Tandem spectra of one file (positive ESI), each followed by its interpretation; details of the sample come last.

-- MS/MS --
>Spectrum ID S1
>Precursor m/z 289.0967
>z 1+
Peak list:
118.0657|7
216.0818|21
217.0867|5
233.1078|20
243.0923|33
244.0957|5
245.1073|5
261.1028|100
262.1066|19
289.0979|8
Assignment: C18H13N2O2+; most likely C18H12N2O2 as [M+H]+. No structure assigned. Likely class: Indoles and derivatives. Estimated probability 0.87. Retention time: 16.7 min.
Peaks: 289.0979 precursor; 261.1028 C17H13N2O+ (CO lost); 245.1073 C17H13N2+ (CO2 lost); 243.0923 C17H11N2+ (CH2O2 lost); 233.1078 C16H13N2+ (C2O2 lost); 216.0818 C16H10N+ (C2H3NO2 lost); 118.0657 C8H8N+
Chance of each structure for C18H12N2O2 [M+H]+: 2-(3-formyl-1H-indol-2-yl)-1H-indole-3-carbaldehyde, O=Cc1c(-c2[nH]c3ccccc3c2C=O)[nH]c2ccccc12 0.11; O=CC(=C1C(=O)Nc2ccccc21)c1c[nH]c2ccccc12 (in silico) 0.08; 1,2-Bis(1H-indol-3-yl)ethane-1,2-dione, O=C(C(=O)c1c[nH]c2ccccc12)c1c[nH]c2ccccc12 0.04; not listed 0.77

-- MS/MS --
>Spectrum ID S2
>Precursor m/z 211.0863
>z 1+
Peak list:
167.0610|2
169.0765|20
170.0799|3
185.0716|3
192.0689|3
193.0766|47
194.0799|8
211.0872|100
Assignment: Ion formula C13H11N2O+; adduct and structure open. Likely class: Harmala alkaloids. Estimated probability 1.00. Retention time: 17.3 min.
Peaks: 211.0872 precursor; 193.0766 C13H9N2+ (H2O lost); 185.0716 C11H9N2O+ (C2H2 lost); 169.0765 C11H9N2+ (C2H2O lost); 167.0610 C11H7N2+ (C2H4O lost)

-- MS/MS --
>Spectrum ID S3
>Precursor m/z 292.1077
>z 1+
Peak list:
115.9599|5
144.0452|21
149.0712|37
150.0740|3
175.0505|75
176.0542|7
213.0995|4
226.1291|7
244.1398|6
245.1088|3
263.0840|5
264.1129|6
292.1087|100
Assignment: C17H14N3O2+; most likely C17H13N3O2 as [M+H]+. No structure assigned. Estimated probability 0.96. Retention time: 17.5 min.
Peaks: 292.1087 precursor; 264.1129 C16H14N3O+ (CO lost); 175.0505 C9H7N2O2+; 149.0712 C8H9N2O+; 144.0452 C9H6NO+

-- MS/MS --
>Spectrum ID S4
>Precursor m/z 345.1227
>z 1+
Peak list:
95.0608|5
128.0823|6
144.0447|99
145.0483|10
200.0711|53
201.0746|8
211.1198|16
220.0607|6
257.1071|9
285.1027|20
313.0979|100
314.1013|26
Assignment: C21H17N2O3+; most likely C21H16N2O3 as [M+H]+. No structure assigned. Likely class: Indoles and derivatives. Estimated probability 0.95. Retention time: 17.6 min.
Peaks: 313.0979 C20H13N2O2+ (CH4O lost); 285.1027 C19H13N2O+ (C2H4O2 lost); 257.1071 C18H13N2+ (C3H4O3 lost); 200.0711 C12H10NO2+; 144.0447 C9H6NO+; 95.0608 C5H7N2+

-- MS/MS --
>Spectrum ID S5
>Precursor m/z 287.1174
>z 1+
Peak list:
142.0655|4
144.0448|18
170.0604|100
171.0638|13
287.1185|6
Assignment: Ion formula C19H15N2O+; adduct and structure open. Estimated probability 0.99. Retention time: 17.9 min.
Peaks: 287.1185 precursor; 170.0604 C11H8NO+; 144.0448 C9H6NO+; 142.0655 C10H8N+

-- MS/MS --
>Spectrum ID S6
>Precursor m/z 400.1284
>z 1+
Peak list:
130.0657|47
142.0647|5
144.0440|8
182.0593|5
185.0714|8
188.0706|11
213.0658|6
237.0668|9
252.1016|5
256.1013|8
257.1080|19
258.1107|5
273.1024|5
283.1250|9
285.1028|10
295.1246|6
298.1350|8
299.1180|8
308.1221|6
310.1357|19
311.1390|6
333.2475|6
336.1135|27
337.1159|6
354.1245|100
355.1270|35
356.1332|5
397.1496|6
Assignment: C23H18N3O4+; most likely C23H17N3O4 as [M+H]+. No structure assigned. Estimated probability 0.96. Retention time: 17.9 min.
Peaks: 354.1245 C22H16N3O2+ (CH2O2 lost); 336.1135 C22H14N3O+ (CH2O2 + H2O lost); 299.1180 C20H15N2O+; 298.1350 C20H16N3+; 295.1246 C21H15N2+; 285.1028 C19H13N2O+; 273.1024 C18H13N2O+; 257.1080 C18H13N2+; 252.1016 C16H14NO2+; 237.0668 C14H9N2O2+; 213.0658 C12H9N2O2+; 188.0706 C11H10NO2+; 185.0714 C11H9N2O+; 144.0440 C9H6NO+; 142.0647 C10H8N+; 130.0657 C9H8N+

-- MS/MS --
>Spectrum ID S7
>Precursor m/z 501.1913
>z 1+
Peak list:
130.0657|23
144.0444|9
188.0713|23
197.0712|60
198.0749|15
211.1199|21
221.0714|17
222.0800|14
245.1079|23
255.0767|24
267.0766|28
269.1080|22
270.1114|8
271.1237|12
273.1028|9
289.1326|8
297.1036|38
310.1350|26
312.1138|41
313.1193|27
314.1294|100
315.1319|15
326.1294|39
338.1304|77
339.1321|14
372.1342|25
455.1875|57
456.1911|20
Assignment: C31H25N4O3+; most likely C31H24N4O3 as [M+H]+. No structure assigned. Estimated probability 0.99. Retention time: 18.0 min.
Peaks: 455.1875 C30H23N4O+ (CH2O2 lost); 372.1342 C22H18N3O3+; 338.1304 C22H16N3O+; 326.1294 C21H16N3O+; 314.1294 C20H16N3O+; 312.1138 C20H14N3O+; 310.1350 C21H16N3+; 297.1036 C20H13N2O+; 273.1028 C18H13N2O+; 271.1237 C19H15N2+; 269.1080 C19H13N2+; 267.0766 C15H11N2O3+; 255.0767 C14H11N2O3+; 245.1079 C17H13N2+; 222.0800 C14H10N2O+•; 221.0714 C14H9N2O+; 197.0712 C12H9N2O+; 188.0713 C11H10NO2+; 144.0444 C9H6NO+; 130.0657 C9H8N+

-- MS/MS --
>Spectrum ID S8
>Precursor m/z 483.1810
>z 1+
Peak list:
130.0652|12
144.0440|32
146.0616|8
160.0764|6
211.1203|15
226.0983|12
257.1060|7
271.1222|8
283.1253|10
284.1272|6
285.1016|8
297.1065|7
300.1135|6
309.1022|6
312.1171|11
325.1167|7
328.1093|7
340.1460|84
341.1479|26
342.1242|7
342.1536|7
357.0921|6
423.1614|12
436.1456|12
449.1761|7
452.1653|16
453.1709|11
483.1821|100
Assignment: Ion formula C31H23N4O2+; adduct and structure open. This ion alone may not settle the call. Estimated probability 0.93. Retention time: 18.0 min.
Peaks: 483.1821 precursor; 453.1709 C30H21N4O+ (CH2O lost); 452.1653 C30H20N4O+•; 436.1456 C30H18N3O+ (CH5NO lost); 423.1614 C29H19N4+ (C2H4O2 lost); 342.1242 C21H16N3O2+; 340.1460 C22H18N3O+; 328.1093 C20H14N3O2+; 309.1022 C21H13N2O+; 300.1135 C19H14N3O+; 226.0983 C13H12N3O+; 160.0764 C10H10NO+; 144.0440 C9H6NO+; 130.0652 C9H8N+

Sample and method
Organism: Pseudomonas putida
Instrument: maXis
Preparation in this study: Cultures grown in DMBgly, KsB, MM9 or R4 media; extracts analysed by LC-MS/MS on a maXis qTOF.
Run details: strain: BW11M1; medium: DMBgly
Data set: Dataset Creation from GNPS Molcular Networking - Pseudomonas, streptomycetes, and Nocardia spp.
